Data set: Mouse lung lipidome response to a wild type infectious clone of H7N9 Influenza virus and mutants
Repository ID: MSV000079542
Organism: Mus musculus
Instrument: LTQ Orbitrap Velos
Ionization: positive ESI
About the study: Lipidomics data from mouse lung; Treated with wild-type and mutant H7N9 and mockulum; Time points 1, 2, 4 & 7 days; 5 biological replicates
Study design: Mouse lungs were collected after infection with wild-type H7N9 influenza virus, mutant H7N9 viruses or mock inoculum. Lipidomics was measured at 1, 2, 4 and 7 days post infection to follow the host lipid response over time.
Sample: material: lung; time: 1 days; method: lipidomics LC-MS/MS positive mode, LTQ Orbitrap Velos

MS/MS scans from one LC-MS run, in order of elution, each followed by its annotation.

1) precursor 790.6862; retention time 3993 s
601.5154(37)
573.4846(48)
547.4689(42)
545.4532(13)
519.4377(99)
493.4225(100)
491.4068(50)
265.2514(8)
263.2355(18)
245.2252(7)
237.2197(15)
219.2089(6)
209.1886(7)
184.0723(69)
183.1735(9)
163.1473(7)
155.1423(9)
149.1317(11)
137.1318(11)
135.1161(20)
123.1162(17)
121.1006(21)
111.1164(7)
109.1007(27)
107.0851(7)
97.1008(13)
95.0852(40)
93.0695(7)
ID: Lipid: TG 46:3 (C49H88O6, [M+NH4]+).

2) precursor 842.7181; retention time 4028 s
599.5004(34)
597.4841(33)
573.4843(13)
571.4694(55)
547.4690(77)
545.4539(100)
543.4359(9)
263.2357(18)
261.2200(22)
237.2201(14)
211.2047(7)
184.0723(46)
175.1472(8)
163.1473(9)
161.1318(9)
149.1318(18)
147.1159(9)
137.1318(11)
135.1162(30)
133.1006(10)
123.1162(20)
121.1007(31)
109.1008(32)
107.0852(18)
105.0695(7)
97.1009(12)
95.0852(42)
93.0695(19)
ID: Level 3: TG 50:5 | C53H92O6 | [M+NH4]+. Sum composition; the individual chains are not resolved.

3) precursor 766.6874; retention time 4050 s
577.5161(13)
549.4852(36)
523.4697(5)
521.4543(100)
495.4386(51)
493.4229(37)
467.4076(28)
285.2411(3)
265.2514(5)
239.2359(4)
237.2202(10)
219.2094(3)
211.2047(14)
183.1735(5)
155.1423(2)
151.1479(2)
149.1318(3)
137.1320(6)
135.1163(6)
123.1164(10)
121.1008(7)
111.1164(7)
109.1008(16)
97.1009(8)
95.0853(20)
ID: Level 3: TG 44:1 | C47H88O6 | [M+NH4]+.

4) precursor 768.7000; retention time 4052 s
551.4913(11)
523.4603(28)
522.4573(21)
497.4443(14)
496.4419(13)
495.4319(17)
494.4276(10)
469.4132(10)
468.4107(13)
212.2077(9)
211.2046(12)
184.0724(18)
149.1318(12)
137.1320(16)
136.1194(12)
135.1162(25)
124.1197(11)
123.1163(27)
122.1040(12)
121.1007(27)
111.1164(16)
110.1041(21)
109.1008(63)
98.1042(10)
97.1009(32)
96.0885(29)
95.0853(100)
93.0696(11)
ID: Formula only (level 4): ion C47H94NO6+; adduct uncertain.

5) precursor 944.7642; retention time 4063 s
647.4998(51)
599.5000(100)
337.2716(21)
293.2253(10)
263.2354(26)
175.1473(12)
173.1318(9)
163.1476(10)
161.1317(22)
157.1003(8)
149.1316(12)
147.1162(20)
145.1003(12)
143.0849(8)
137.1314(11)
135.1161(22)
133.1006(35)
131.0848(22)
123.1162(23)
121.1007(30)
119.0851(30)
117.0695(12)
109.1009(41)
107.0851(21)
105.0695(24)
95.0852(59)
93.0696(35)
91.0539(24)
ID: triacylglycerol; TG 58:10; C61H98O6; [M+NH4]+.

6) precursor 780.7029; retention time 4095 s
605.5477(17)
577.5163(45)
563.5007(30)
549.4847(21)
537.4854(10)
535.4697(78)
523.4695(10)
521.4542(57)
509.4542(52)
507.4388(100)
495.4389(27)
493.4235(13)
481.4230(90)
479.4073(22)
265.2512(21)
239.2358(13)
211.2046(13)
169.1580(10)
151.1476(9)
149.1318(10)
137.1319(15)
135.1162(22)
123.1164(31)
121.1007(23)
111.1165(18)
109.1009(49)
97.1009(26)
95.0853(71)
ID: Assigned ions: 535.4697 C34H63O4+, 507.4388 C32H59O4+, 481.4230 C30H57O4+. Lipid: TG 45:1 (C48H90O6, [M+NH4]+).

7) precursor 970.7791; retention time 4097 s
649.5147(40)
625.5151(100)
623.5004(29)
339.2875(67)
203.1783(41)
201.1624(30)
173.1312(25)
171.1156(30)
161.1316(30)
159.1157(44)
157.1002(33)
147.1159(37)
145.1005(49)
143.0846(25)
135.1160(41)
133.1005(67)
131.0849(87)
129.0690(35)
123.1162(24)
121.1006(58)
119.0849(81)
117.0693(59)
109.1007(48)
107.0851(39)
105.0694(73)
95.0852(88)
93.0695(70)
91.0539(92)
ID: Peaks explained: 625.5151 C41H69O4+, 131.0849 C10H11+, 95.0852 C7H11+, 91.0539 C7H7+. [M+NH4]+ of TG 60:11, C63H100O6 (rule-based lipid annotation).

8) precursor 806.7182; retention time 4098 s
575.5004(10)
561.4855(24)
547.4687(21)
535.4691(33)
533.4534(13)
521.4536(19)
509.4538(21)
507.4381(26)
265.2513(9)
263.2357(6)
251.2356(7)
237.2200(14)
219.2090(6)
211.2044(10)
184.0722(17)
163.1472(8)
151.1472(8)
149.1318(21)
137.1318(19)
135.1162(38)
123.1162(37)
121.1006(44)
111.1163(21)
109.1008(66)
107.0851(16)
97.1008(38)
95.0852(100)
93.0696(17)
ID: Lipid: TG 47:2 (C50H92O6, [M+NH4]+).

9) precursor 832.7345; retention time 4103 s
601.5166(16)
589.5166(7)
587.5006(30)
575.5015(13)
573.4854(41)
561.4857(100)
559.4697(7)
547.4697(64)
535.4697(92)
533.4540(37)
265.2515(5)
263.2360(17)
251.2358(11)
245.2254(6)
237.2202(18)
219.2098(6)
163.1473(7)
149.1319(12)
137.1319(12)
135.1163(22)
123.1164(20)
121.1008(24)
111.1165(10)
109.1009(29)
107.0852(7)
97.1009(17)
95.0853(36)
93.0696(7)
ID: [M+NH4]+ of TG 49:3, C52H94O6 (rule-based lipid annotation).

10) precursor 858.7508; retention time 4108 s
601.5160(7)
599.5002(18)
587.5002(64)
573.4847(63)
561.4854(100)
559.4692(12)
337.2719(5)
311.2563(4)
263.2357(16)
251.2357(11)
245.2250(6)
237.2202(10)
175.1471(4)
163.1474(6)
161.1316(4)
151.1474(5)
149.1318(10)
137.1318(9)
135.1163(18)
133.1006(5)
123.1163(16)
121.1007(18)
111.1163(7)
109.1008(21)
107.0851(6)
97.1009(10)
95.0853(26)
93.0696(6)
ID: [M+NH4]+ of TG 51:4, C54H96O6 (rule-based lipid annotation).

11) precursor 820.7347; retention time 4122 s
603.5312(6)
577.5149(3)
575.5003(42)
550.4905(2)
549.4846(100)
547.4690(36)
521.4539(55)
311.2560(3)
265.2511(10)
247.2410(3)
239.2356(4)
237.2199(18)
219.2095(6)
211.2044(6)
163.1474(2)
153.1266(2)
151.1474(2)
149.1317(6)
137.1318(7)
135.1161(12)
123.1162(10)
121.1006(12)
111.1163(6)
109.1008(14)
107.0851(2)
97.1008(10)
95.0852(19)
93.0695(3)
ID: [M+NH4]+ of TG 48:2, C51H94O6 (rule-based lipid annotation).

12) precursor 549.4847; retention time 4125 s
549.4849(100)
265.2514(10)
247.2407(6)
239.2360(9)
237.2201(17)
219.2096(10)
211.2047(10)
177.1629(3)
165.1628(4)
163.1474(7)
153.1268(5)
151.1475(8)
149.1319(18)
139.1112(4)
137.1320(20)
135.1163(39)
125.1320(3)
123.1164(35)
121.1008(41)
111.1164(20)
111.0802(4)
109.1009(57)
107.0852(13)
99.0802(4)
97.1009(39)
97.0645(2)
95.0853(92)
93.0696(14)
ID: Ion C35H65O4+, likely [M+H-H2O]+ of C35H66O5; structure open. Class: Glycerolipids.
